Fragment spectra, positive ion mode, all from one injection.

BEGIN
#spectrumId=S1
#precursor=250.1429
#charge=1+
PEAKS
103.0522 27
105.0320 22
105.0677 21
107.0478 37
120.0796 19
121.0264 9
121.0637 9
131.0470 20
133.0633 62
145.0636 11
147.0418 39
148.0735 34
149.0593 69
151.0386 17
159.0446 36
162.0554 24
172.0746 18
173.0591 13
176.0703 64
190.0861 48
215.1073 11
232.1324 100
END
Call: Fragments: 232.1324 C14H18NO2+, 190.0861 C11H12NO2+, 176.0703 C10H10NO2+, 149.0593 C9H9O2+, 147.0418 C9H7O2+, 133.0633 C9H9O+. Composition C14H20NO3+; not identified further. tR 297 s.

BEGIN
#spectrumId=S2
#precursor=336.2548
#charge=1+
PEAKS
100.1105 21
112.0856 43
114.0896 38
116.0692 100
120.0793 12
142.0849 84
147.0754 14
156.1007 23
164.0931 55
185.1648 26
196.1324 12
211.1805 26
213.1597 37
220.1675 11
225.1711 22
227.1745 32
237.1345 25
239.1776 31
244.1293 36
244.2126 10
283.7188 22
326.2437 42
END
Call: Fragment formulas: 142.0849 C7H12NO2+, 116.0692 C5H10NO2+, 114.0896 C6H12NO+. Composition C20H34NO3+; not identified further. tR 315 s.
Structure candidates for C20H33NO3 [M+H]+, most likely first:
23% Oxeladin, CCN(CC)CCOCCOC(=O)C(CC)(CC)c1ccccc1
6% CCCCCCCCCCCNC(Cc1ccc(O)cc1)C(=O)O
71% none of these

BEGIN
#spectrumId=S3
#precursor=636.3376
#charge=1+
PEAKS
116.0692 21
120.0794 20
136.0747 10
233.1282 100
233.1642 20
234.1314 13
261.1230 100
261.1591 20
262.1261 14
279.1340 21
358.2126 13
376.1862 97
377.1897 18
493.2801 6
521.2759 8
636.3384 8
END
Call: Assigned ions: 521.2759 C29H37N4O5+, 233.1642 C14H21N2O+, 136.0747 C8H10NO+, 120.0794 C8H10N+, 116.0692 C5H10NO2+. C34H46N5O7+; most likely C34H45N5O7 as [M+H]+. No structure assigned. tR 316 s.
Structure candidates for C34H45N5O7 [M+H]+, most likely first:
7% CCC(C)C(NC(=O)C(N)Cc1ccccc1)C(=O)N1CCCC1C(=O)NC(Cc1ccc(O)cc1)C(=O)N1CCCC1C(=O)O (in silico)
5% CC(C)CC(NC(=O)C(N)Cc1ccccc1)C(=O)N1CCCC1C(=O)NC(Cc1ccc(O)cc1)C(=O)N1CCCC1C(=O)O (in silico)
88% none of these

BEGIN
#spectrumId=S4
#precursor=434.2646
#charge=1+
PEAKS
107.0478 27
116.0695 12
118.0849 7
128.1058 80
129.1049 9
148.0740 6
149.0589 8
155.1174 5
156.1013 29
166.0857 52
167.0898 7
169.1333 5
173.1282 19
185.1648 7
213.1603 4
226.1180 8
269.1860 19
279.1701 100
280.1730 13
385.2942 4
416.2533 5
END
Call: Peaks explained: 166.0857 C9H12NO2+, 128.1058 C7H14NO+. C23H36N3O5+; most likely C23H35N3O5 as [M+H]+. No structure assigned. Class: Carboxylic acids and derivatives. tR 349 s.
Structure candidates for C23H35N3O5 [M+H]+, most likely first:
13% CC(=O)NC(CC(C)C)C(=O)NC(CC(C)C)C(=O)NC(C=O)Cc1ccc(O)cc1 (in silico)
87% none of these

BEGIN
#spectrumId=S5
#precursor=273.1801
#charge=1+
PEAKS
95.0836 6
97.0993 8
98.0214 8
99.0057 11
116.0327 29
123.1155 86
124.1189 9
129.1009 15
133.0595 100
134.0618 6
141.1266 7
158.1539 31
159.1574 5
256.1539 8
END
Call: Peaks explained: 158.1539 C9H20NO+, 133.0595 C4H9N2O3+, 123.1155 C9H15+, 116.0327 C4H6NO3+, 99.0057 C4H3O3+, 97.0993 C7H13+. C13H25N2O4+; most likely C13H24N2O4 as [M+H]+. No structure assigned. Class: Carboxylic acids and derivatives. tR 389 s.
Structure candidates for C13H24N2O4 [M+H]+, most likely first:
13% CC(C)CCCCCC(=O)NC(CC(N)=O)C(=O)O (in silico)
87% none of these

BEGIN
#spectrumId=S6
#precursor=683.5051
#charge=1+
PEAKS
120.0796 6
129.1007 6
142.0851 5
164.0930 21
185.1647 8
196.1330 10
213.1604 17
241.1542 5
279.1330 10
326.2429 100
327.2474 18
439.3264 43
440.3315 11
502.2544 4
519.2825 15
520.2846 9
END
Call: Peaks explained: 439.3264 C23H43N4O4+, 213.1604 C16H21+, 196.1330 C11H18NO2+, 185.1647 C10H21N2O+. C35H67N6O7+; most likely C35H66N6O7 as [M+H]+. No structure assigned. Class: Carboxylic acids and derivatives. tR 425 s.
Structure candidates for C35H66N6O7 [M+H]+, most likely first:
19% CNC(C(=O)NC(C(=O)N(C)C(C(=O)N(C)C(C(=O)N(C)C(C(=O)N(C)C(C(=O)O)C(C)C)C(C)C)C(C)C)C(C)C)C(C)C)C(C)C (in silico)
81% none of these

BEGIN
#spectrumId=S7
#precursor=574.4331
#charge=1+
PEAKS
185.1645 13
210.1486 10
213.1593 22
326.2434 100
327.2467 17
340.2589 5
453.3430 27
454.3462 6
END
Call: Fragments: 210.1486 C12H20NO2+, 185.1645 C10H21N2O+. C32H56N5O4+; most likely C32H55N5O4 as [M+H]+. No structure assigned. Class: Carboxylic acids and derivatives. tR 462 s.
Structure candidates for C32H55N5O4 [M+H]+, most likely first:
11% CNC(C(=O)NC(C(=O)N(C)C(C(=O)N(C)C(CC(C)C)C(=O)NCCc1ccccc1)C(C)C)C(C)C)C(C)C (in silico)
10% Rhabdopeptide 1, CNC(CC(C)C)C(=O)N(C)C(C(=O)NC(C(=O)N(C)C(C(=O)NCCc1ccccc1)C(C)C)C(C)C)C(C)C
4% CCC(C)C(C(=O)NCCc1ccccc1)N(C)C(=O)C(C(C)C)N(C)C(=O)C(NC(=O)C(NC)C(C)C)C(C)C (in silico)
3% CNC(CC(C)C)C(=O)NC(C(=O)N(C)C(C(=O)N(C)C(C(=O)NCCc1ccccc1)C(C)C)C(C)C)C(C)C
72% none of these

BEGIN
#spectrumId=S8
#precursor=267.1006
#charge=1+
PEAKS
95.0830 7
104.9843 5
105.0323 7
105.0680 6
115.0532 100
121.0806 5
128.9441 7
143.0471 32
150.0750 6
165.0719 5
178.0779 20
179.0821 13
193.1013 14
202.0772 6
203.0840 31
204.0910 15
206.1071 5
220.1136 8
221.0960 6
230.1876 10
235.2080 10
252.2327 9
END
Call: Assigned ions: 203.0840 C16H11+, 143.0471 C10H7O+, 115.0532 C9H7+. Composition C17H15O3+; not identified further. tR 512 s.

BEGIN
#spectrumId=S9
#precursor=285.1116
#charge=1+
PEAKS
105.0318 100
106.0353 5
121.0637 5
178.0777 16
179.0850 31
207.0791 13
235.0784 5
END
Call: Fragment formulas: 207.0791 C15H11O+, 179.0850 C14H11+, 121.0637 C8H9O+, 105.0318 C7H5O+. C17H17O4+; most likely C17H16O4 as [M+H]+. No structure assigned. tR 512 s.
Structure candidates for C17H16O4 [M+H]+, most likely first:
10% CC(COC(=O)c1ccccc1)OC(=O)c1ccccc1
90% none of these

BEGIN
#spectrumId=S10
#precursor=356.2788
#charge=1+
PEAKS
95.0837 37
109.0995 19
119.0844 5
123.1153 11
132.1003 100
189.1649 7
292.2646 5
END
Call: C20H38NO4+; most likely C20H37NO4 as [M+H]+. No structure assigned. Class: Carboxylic acids and derivatives. tR 603 s.

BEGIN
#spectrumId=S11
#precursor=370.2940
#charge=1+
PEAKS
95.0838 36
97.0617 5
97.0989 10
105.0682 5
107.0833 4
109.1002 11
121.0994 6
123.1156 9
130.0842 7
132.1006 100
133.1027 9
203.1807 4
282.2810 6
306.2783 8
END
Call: Peaks explained: 132.1006 C6H14NO2+, 95.0838 C7H11+. Tentative composition C21H40NO4+. Class: Carboxylic acids and derivatives. tR 628 s.

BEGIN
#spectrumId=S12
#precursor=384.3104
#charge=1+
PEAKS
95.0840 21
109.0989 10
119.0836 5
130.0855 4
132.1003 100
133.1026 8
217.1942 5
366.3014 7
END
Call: Assigned ions: 132.1003 C6H14NO2+, 130.0855 C6H12NO2+, 119.0836 C9H11+, 109.0989 C8H13+, 95.0840 C7H11+. Tentative composition C22H42NO4+. Class: Carboxylic acids and derivatives. tR 662 s.

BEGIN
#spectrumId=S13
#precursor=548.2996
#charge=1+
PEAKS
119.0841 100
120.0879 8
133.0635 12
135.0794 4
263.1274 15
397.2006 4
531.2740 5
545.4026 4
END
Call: Main product ions: 531.2740 C22H39N6O9+, 135.0794 C9H11O+, 133.0635 C9H9O+, 119.0841 C9H11+. Formula only (level 4): ion C22H42N7O9+; adduct uncertain. tR 750 s.

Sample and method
Species: Xenorhabdus
MS platform: impact
Preparation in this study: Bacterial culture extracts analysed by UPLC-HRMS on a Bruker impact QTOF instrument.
Title: Xenorhabdus Photorhabdus GoetheUni
